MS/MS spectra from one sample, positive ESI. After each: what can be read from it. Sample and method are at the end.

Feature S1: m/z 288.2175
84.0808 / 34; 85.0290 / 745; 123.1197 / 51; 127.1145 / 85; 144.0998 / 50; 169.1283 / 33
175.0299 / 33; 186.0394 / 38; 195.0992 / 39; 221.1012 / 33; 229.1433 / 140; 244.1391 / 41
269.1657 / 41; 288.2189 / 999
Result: Ion formula C15H30NO4+; adduct and structure open. Class: Fatty Acyls. Elutes at 274 s.
Annotated peaks: 84.0808 C5H10N+ | 85.0290 C4H5O2+ | 229.1433 C12H21O4+ (loss of C3H9N) | 288.2189 C15H30NO4+ (precursor)

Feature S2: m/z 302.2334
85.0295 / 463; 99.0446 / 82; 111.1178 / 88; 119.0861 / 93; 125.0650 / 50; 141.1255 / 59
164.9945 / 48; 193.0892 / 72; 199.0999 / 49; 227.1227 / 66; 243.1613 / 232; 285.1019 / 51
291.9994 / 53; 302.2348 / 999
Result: Ion formula C16H32NO4+; adduct and structure open. Elutes at 287 s.
Annotated peaks: 85.0295 C4H5O2+ | 99.0446 C5H7O2+ | 111.1178 C8H15+ (loss of C8H17NO4) | 119.0861 C9H11+ (loss of C7H21NO4) | 243.1613 C13H23O4+ (loss of C3H9N) | 302.2348 C16H32NO4+ (precursor)

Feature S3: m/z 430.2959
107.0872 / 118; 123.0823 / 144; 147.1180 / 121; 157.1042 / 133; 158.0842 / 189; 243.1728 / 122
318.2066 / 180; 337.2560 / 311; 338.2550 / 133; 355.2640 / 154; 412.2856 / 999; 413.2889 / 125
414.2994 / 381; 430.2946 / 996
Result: Ion formula C26H40NO4+; adduct and structure open. May be an in-source fragment. Elutes at 290 s.
Annotated peaks: 147.1180 C11H15+ | 318.2066 C19H28NO3+ (loss of C7H12O) | 337.2560 C24H33O+ (loss of C2H7NO3) | 355.2640 C24H35O2+ (loss of C2H5NO2) | 412.2856 C26H38NO3+ (loss of H2O) | 430.2946 C26H40NO4+ (precursor)

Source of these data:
Organism: Homo sapiens
Acquired on: maXis 4G
Preparation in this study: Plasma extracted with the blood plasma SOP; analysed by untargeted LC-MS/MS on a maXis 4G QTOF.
Material: blood plasma
Clinical group: healthy
Study: Nobel twin study blood plasma
MassIVE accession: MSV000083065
